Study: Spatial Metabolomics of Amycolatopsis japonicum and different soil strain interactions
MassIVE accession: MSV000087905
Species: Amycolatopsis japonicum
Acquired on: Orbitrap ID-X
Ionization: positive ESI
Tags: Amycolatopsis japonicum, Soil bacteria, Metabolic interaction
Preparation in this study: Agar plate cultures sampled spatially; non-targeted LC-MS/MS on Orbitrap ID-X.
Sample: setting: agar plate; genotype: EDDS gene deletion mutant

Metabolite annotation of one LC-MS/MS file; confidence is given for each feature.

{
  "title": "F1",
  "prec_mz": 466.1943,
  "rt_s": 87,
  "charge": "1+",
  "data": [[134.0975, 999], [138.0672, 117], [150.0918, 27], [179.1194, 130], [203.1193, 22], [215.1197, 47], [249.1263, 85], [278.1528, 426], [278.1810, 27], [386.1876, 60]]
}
Unknown.

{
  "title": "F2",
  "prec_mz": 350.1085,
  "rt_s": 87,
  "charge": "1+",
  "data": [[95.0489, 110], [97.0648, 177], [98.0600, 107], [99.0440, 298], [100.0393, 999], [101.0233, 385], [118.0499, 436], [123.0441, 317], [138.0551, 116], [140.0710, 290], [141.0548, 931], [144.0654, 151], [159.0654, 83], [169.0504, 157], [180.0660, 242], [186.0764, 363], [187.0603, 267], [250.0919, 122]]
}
Composition C13H20NO10+; not identified further. Class: Carboxylic acids and derivatives. Estimated probability 0.98.
Peak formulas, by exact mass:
- 250.0919 C9H16NO7+
- 187.0603 C8H11O5+
- 186.0764 C8H12NO4+
- 180.0660 C9H10NO3+
- 159.0654 C7H11O4+
- 144.0654 C6H10NO3+
- 141.0548 C7H9O3+
- 140.0710 C7H10NO2+
- 138.0551 C7H8NO2+
- 123.0441 C7H7O2+
- 118.0499 C4H8NO3+
- 101.0233 C4H5O3+
- 100.0393 C4H6NO2+
- 99.0440 C5H7O2+
- 98.0600 C5H8NO+
- 97.0648 C6H9O+
- 95.0489 C6H7O+

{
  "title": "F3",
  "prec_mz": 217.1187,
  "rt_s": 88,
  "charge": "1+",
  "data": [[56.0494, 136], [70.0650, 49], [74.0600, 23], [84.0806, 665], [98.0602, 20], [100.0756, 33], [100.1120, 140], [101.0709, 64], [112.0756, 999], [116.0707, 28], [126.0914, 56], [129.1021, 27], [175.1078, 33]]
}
Likely formula C9H16N2O4 ([M+H]+, ion C9H17N2O4+). Class: Carboxylic acids and derivatives. Estimated probability 0.96.
Peak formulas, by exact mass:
- 126.0914 C7H12NO+
- 112.0756 C6H10NO+
- 101.0709 C4H9N2O+
- 100.1120 C6H14N+
- 84.0806 C5H10N+
- 70.0650 C4H8N+
- 56.0494 C3H6N+
Structure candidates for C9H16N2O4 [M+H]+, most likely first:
- 2-acetamido-6-formamidohexanoic acid, CC(=O)NC(CCCCNC=O)C(=O)O (in silico), p=0.15
- 2,5-Bis(acetylamino)pentanoic acid, CC(=O)NCCCC(NC(C)=O)C(=O)O, p=0.03
- 6-acetamido-2-formamidohexanoic acid, CC(=O)NCCCCC(NC=O)C(=O)O, p=0.03
- something else, p=0.79

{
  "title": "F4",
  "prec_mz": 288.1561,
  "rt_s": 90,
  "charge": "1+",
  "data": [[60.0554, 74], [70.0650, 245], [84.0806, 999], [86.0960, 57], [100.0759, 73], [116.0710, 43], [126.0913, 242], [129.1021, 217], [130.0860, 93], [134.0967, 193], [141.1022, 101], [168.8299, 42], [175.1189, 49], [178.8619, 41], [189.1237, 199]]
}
Likely formula C12H21N3O5 ([M+H]+, ion C12H22N3O5+). Class: Carboxylic acids and derivatives. Estimated probability 0.97.
Peak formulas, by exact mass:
- 189.1237 C8H17N2O3+
- 141.1022 C7H13N2O+
- 134.0967 C9H12N+
- 130.0860 C6H12NO2+
- 129.1021 C6H13N2O+
- 126.0913 C7H12NO+
- 116.0710 C5H10NO2+
- 100.0759 C5H10NO+
- 86.0960 C5H12N+
- 84.0806 C5H10N+
- 70.0650 C4H8N+
Structure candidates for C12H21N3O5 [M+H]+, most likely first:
- CC(=O)NCC(=O)NCCCCC(NC(C)=O)C(=O)O (in silico), p=0.15
- CC(=O)NCCCCC(NC(=O)CNC(C)=O)C(=O)O (in silico), p=0.04
- something else, p=0.81

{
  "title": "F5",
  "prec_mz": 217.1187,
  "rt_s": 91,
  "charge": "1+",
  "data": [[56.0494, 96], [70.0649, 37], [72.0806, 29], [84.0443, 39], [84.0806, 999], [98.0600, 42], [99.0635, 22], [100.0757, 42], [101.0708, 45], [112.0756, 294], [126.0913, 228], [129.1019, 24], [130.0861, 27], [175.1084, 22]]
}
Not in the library, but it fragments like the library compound (C=CC(=O)NC(=O)C1CCCCN1) offset by +34.0055 = +H2O2. (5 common, 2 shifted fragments) Ion C9H17N2O4+, neutral C9H16N2O4. The formula is firmer than the structure.
Peak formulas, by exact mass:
- 112.0756 C6H10NO+
- 84.0806 C5H10N+
- 84.0443 C4H6NO+
- 56.0494 C3H6N+

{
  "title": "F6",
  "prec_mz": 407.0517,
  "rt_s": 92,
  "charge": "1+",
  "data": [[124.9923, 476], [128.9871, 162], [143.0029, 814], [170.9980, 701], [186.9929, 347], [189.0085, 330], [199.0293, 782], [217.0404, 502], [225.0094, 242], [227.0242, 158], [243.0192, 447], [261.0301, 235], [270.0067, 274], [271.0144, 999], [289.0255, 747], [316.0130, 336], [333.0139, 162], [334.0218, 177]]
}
Unknown.

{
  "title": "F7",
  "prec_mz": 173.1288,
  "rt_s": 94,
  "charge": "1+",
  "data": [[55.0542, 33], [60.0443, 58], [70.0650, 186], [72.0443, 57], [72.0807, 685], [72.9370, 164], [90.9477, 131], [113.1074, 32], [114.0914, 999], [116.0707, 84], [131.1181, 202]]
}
[M+H]+ of C8H16N2O2. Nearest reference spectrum N-(4-acetamidobutyl)acetamide, CC(=O)NCCCCNC(C)=O; the fit is partial, so an isomer is as likely. Belongs to Organic acids and derivatives / Carboxylic acids and derivatives.
Peak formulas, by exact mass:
- 131.1181 C6H15N2O+
- 116.0707 C5H10NO2+
- 114.0914 C6H12NO+
- 113.1074 C6H13N2+
- 72.0807 C4H10N+
- 72.0443 C3H6NO+
- 70.0650 C4H8N+
- 60.0443 C2H6NO+
- 55.0542 C4H7+

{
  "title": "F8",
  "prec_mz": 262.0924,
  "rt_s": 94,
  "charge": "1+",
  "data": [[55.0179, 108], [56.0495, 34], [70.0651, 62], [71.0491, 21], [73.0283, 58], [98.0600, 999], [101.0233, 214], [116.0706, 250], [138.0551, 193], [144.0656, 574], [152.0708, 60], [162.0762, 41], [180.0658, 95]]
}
Composition C10H16NO7+; not identified further. Class: Carboxylic acids and derivatives. Estimated probability 1.00.
Peak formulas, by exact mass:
- 180.0658 C9H10NO3+
- 162.0762 C6H12NO4+
- 152.0708 C8H10NO2+
- 144.0656 C6H10NO3+
- 138.0551 C7H8NO2+
- 116.0706 C5H10NO2+
- 101.0233 C4H5O3+
- 98.0600 C5H8NO+
- 73.0283 C3H5O2+
- 70.0651 C4H8N+
- 55.0179 C3H3O+

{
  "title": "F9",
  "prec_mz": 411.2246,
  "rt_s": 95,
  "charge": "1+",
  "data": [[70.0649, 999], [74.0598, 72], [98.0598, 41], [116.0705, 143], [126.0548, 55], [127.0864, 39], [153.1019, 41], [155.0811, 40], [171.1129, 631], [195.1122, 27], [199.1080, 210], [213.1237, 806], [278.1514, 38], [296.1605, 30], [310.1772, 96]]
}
Likely formula C19H30N4O6 ([M+H]+, ion C19H31N4O6+). Class: Polypeptides. Estimated probability 1.00.
Peak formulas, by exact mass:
- 213.1237 C10H17N2O3+
- 199.1080 C9H15N2O3+
- 171.1129 C8H15N2O2+
- 153.1019 C8H13N2O+
- 126.0548 C6H8NO2+
- 116.0705 C5H10NO2+
- 98.0598 C5H8NO+
- 74.0598 C3H8NO+
- 70.0649 C4H8N+
Structure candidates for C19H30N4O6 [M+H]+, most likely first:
- CC(O)C(N)C(=O)N1CCCC1C(=O)N1CCCC1C(=O)N1CCCC1C(=O)O (in silico), p=0.22
- something else, p=0.78

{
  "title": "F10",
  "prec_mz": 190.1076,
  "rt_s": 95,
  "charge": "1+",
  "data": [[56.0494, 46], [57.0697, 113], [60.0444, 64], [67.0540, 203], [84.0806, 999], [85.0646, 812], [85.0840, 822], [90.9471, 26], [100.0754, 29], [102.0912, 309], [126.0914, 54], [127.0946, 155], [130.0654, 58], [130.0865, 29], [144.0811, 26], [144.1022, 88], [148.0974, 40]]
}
Composition C8H16NO4+; not identified further. Estimated probability 1.00.
Peak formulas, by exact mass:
- 148.0974 C6H14NO3+
- 144.1022 C7H14NO2+
- 126.0914 C7H12NO+
- 102.0912 C5H12NO+
- 85.0646 C5H9O+
- 84.0806 C5H10N+
- 67.0540 C5H7+
- 60.0444 C2H6NO+
- 57.0697 C4H9+
- 56.0494 C3H6N+

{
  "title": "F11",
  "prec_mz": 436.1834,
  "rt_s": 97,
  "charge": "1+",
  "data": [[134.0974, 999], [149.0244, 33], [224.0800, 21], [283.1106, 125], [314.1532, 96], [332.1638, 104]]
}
Not annotated.

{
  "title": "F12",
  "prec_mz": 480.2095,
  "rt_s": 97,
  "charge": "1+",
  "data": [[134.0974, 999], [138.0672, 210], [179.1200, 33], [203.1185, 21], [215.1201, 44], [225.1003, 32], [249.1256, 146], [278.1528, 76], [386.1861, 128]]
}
Not annotated.

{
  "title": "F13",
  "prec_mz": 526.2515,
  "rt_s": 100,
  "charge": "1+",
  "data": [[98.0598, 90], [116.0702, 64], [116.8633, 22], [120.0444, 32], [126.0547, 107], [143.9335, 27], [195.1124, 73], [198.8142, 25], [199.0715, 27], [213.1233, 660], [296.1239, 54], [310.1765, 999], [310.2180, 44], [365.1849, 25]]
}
Likely formula C23H35N5O9 ([M+H]+, ion C23H36N5O9+). Class: Polypeptides. Estimated probability 1.00.
Peak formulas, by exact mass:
- 310.1765 C15H24N3O4+
- 296.1239 C13H18N3O5+
- 213.1233 C10H17N2O3+
- 195.1124 C10H15N2O2+
- 126.0547 C6H8NO2+
- 116.0702 C5H10NO2+
- 98.0598 C5H8NO+
Structure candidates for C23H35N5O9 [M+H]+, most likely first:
- CC(O)C(NC(=O)C(N)CC(=O)O)C(=O)N1CCCC1C(=O)N1CCCC1C(=O)N1CCCC1C(=O)O (in silico), p=0.07
- NC(CCC(=O)O)C(=O)NC(CO)C(=O)N1CCCC1C(=O)N1CCCC1C(=O)N1CCCC1C(=O)O, p=0.03
- NC(CO)C(=O)NC(CCC(=O)O)C(=O)N1CCCC1C(=O)N1CCCC1C(=O)N1CCCC1C(=O)O (in silico), p=0.03
- something else, p=0.87

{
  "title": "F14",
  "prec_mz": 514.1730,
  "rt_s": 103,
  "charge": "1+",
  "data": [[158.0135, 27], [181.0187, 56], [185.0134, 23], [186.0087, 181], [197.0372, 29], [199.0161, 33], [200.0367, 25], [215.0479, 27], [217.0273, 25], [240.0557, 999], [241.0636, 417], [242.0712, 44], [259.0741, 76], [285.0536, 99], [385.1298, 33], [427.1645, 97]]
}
Unknown.

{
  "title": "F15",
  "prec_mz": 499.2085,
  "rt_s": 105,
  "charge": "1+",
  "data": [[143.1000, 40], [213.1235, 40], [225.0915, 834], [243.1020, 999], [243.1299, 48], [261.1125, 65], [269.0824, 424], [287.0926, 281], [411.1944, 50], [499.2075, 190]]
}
Unknown.

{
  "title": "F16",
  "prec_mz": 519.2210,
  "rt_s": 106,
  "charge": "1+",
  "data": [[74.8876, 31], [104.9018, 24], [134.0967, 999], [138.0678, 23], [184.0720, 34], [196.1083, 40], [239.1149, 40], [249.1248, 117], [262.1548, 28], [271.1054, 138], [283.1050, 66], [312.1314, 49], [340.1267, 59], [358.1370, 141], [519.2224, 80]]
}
Not annotated.

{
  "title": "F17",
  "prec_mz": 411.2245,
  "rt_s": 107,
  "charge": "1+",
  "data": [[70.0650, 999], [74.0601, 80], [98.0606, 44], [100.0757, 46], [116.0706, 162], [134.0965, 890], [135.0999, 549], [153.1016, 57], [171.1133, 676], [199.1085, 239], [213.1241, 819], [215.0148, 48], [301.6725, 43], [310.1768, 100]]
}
Likely formula C19H30N4O6 ([M+H]+, ion C19H31N4O6+). Class: Polypeptides. Estimated probability 0.95.
Peak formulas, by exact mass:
- 310.1768 C15H24N3O4+
- 213.1241 C10H17N2O3+
- 199.1085 C9H15N2O3+
- 171.1133 C8H15N2O2+
- 153.1016 C8H13N2O+
- 134.0965 C9H12N+
- 116.0706 C5H10NO2+
- 100.0757 C5H10NO+
- 98.0606 C5H8NO+
- 74.0601 C3H8NO+
- 70.0650 C4H8N+
Structure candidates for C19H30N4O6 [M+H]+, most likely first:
- CC(O)C(N)C(=O)N1CCCC1C(=O)N1CCCC1C(=O)N1CCCC1C(=O)O (in silico), p=0.22
- something else, p=0.78

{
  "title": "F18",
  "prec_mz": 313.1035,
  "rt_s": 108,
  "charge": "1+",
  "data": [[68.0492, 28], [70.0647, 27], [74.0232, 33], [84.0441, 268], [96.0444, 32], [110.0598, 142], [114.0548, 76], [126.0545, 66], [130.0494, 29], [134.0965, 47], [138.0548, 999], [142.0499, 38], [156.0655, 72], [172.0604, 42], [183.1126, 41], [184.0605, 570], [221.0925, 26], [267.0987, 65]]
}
Composition C13H17N2O7+; not identified further. Class: Carboxylic acids and derivatives. Estimated probability 0.99.
Peak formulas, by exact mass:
- 184.0605 C8H10NO4+
- 183.1126 C9H15N2O2+
- 172.0604 C7H10NO4+
- 156.0655 C7H10NO3+
- 138.0548 C7H8NO2+
- 134.0965 C9H12N+
- 126.0545 C6H8NO2+
- 114.0548 C5H8NO2+
- 110.0598 C6H8NO+
- 84.0441 C4H6NO+

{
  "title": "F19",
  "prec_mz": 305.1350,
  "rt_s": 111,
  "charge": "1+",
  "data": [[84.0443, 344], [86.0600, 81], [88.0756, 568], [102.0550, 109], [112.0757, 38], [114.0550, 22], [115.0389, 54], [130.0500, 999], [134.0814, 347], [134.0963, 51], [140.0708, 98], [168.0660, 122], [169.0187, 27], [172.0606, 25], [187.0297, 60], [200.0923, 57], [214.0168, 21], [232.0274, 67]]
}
Likely formula C12H20N2O7 ([M+H]+, ion C12H21N2O7+). Class: Carboxylic acids and derivatives. Estimated probability 0.97.
Peak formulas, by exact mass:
- 200.0923 C9H14NO4+
- 168.0660 C8H10NO3+
- 140.0708 C7H10NO2+
- 134.0963 C9H12N+
- 134.0814 C5H12NO3+
- 130.0500 C5H8NO3+
- 115.0389 C5H7O3+
- 102.0550 C4H8NO2+
- 88.0756 C4H10NO+
- 86.0600 C4H8NO+
- 84.0443 C4H6NO+

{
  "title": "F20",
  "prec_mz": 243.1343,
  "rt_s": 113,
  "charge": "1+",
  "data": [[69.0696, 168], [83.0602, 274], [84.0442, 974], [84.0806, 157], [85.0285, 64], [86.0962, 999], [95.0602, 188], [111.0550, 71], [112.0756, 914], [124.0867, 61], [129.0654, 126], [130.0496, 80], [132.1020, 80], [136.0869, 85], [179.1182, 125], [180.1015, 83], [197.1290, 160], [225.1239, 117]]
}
Composition C11H19N2O4+; not identified further. Estimated probability 1.00.
Peak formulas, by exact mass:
- 225.1239 C11H17N2O3+
- 197.1290 C10H17N2O2+
- 180.1015 C10H14NO2+
- 179.1182 C10H15N2O+
- 132.1020 C6H14NO2+
- 130.0496 C5H8NO3+
- 129.0654 C5H9N2O2+
- 112.0756 C6H10NO+
- 111.0550 C5H7N2O+
- 95.0602 C5H7N2+
- 86.0962 C5H12N+
- 85.0285 C4H5O2+
- 84.0806 C5H10N+
- 84.0442 C4H6NO+
- 83.0602 C4H7N2+
- 69.0696 C5H9+

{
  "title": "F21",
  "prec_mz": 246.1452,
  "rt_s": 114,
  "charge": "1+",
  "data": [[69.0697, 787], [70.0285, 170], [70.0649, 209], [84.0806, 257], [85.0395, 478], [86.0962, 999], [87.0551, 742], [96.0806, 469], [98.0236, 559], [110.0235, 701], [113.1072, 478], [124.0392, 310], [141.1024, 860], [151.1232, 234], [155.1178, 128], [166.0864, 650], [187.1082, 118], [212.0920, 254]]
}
Likely formula C10H19N3O4 ([M+H]+, ion C10H20N3O4+). Class: Carboxylic acids and derivatives. Estimated probability 0.97.
Peak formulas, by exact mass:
- 187.1082 C8H15N2O3+
- 166.0864 C9H12NO2+
- 155.1178 C8H15N2O+
- 151.1232 C9H15N2+
- 141.1024 C7H13N2O+
- 124.0392 C6H6NO2+
- 113.1072 C6H13N2+
- 110.0235 C5H4NO2+
- 98.0236 C4H4NO2+
- 96.0806 C6H10N+
- 87.0551 C3H7N2O+
- 86.0962 C5H12N+
- 85.0395 C3H5N2O+
- 84.0806 C5H10N+
- 70.0649 C4H8N+
- 70.0285 C3H4NO+
- 69.0697 C5H9+
Structure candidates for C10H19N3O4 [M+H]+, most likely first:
- Asparaginyl-Isoleucine, CCC(C)C(NC(=O)C(N)CC(N)=O)C(=O)O, p=0.18
- Asn-Leu, CC(C)CC(NC(=O)C(N)CC(N)=O)C(=O)O, p=0.04
- something else, p=0.78

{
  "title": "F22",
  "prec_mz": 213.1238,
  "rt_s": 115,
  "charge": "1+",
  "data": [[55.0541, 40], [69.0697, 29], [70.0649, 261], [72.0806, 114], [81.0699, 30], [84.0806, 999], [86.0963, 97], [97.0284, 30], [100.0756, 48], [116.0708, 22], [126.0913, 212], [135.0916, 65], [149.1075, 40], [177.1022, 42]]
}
Composition C10H17N2O3+; not identified further. Possibly formed in the source. Estimated probability 0.99.
Peak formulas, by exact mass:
- 177.1022 C10H13N2O+
- 135.0916 C8H11N2+
- 126.0913 C7H12NO+
- 100.0756 C5H10NO+
- 86.0963 C5H12N+
- 84.0806 C5H10N+
- 72.0806 C4H10N+
- 70.0649 C4H8N+
- 55.0541 C4H7+

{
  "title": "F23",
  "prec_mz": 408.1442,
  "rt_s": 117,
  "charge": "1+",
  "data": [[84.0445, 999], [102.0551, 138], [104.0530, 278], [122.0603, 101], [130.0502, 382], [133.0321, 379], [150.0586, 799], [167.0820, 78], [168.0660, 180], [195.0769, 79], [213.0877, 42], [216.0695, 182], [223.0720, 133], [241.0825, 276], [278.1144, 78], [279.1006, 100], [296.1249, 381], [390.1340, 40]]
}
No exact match. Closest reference: gamma-Glutamylmethionine, CSCCC(NC(=O)CCC(N)C(=O)O)C(=O)O ([M+H]+ 279.1009), shifted by +129.0426 (+C5H7NO3). 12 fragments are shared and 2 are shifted. That gives C15H25N3O8S ([M+H]+). Treat the relationship as a lead only.
Peak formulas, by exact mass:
- 390.1340 C15H24N3O7S+
- 279.1006 C10H19N2O5S+
- 216.0695 C9H14NO3S+
- 213.0877 C9H13N2O4+
- 168.0660 C8H10NO3+
- 150.0586 C5H12NO2S+
- 133.0321 C5H9O2S+
- 130.0502 C5H8NO3+
- 122.0603 C7H8NO+
- 104.0530 C4H10NS+
- 102.0551 C4H8NO2+
- 84.0445 C4H6NO+

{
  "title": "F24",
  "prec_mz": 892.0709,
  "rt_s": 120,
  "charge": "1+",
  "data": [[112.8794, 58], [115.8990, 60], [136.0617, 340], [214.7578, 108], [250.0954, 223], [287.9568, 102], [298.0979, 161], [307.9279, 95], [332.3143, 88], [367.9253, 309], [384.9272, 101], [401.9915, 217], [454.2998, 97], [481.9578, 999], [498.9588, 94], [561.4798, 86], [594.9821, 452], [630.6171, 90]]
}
Unknown.

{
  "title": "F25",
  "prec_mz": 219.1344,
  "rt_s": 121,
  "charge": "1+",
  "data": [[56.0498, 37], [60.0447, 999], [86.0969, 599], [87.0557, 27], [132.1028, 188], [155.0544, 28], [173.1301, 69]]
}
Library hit: Serylleucine; C9H18N2O4; [M+H]+; CC(C)CC(NC(=O)C(N)CO)C(=O)O. A positional isomer or stereoisomer could give the same spectrum. Compound class: Organic acids and derivatives > Carboxylic acids and derivatives.
Peak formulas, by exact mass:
- 87.0557 C3H7N2O+
- 86.0969 C5H12N+
- 60.0447 C2H6NO+

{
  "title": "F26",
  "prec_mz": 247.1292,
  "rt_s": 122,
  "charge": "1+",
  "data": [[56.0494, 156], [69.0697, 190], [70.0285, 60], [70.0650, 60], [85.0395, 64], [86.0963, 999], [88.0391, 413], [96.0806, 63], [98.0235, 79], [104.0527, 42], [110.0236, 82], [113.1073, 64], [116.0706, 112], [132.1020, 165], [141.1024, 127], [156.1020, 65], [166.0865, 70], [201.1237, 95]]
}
Formula C10H18N2O5, ion [M+H]+. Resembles aspartylleucine (CC(C)CC(NC(=O)C(N)CC(=O)O)C(=O)O) but not peak for peak; possibly an isomer. (Organic acids and derivatives / Carboxylic acids and derivatives).
Peak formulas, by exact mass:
- 201.1237 C9H17N2O3+
- 166.0865 C9H12NO2+
- 156.1020 C8H14NO2+
- 141.1024 C7H13N2O+
- 132.1020 C6H14NO2+
- 116.0706 C5H10NO2+
- 113.1073 C6H13N2+
- 110.0236 C5H4NO2+
- 98.0235 C4H4NO2+
- 88.0391 C3H6NO2+
- 86.0963 C5H12N+
- 85.0395 C3H5N2O+
- 70.0650 C4H8N+
- 70.0285 C3H4NO+
- 69.0697 C5H9+
- 56.0494 C3H6N+

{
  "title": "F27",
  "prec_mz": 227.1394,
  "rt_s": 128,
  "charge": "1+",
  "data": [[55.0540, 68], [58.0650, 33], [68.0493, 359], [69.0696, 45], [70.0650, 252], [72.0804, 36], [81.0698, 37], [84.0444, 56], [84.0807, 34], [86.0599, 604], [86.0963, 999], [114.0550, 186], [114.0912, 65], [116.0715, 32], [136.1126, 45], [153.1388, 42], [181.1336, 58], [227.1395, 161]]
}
Level 3: C11H18N2O3 | [M+H]+ | cyclo(L-Leu-L-4-Hyp) or isomer | CC(C)CC1NC(=O)C2CC(O)CN2C1=O. Class: Organic acids and derivatives / Carboxylic acids and derivatives.
Peak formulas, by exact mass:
- 227.1395 C11H19N2O3+ (precursor)
- 181.1336 C10H17N2O+
- 153.1388 C9H17N2+
- 136.1126 C9H14N+
- 114.0912 C6H12NO+
- 114.0550 C5H8NO2+
- 86.0963 C5H12N+
- 86.0599 C4H8NO+
- 81.0698 C6H9+
- 70.0650 C4H8N+
- 69.0696 C5H9+
- 68.0493 C4H6N+
- 58.0650 C3H8N+

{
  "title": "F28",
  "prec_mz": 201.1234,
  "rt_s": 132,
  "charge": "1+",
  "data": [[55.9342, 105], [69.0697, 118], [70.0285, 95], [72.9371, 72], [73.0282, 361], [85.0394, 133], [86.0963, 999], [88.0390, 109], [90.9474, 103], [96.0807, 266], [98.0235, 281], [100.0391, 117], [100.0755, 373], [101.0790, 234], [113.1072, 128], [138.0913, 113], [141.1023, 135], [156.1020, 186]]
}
Composition C9H17N2O3+; not identified further. Estimated probability 0.98.
Peak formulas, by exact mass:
- 156.1020 C8H14NO2+
- 141.1023 C7H13N2O+
- 138.0913 C8H12NO+
- 113.1072 C6H13N2+
- 100.0755 C5H10NO+
- 100.0391 C4H6NO2+
- 98.0235 C4H4NO2+
- 96.0807 C6H10N+
- 88.0390 C3H6NO2+
- 86.0963 C5H12N+
- 85.0394 C3H5N2O+
- 73.0282 C3H5O2+
- 70.0285 C3H4NO+
- 69.0697 C5H9+
Structure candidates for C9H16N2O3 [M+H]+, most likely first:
- CC(C)CC1N=C(O)C(CO)N=C1O, p=0.17
- something else, p=0.83

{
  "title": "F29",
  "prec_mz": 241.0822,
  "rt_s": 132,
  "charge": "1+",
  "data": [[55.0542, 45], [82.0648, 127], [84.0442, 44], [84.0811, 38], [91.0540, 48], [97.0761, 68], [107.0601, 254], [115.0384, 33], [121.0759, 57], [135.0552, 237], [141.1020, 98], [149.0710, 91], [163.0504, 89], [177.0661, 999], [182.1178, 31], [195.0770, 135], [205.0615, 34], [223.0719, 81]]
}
Composition C10H13N2O5+; not identified further. Estimated probability 1.00.
Peak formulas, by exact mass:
- 223.0719 C10H11N2O4+
- 195.0770 C9H11N2O3+
- 177.0661 C9H9N2O2+
- 163.0504 C8H7N2O2+
- 149.0710 C8H9N2O+
- 141.1020 C7H13N2O+
- 135.0552 C7H7N2O+
- 121.0759 C7H9N2+
- 107.0601 C6H7N2+
- 97.0761 C5H9N2+
- 91.0540 C7H7+
- 84.0442 C4H6NO+
- 82.0648 C5H8N+
- 55.0542 C4H7+
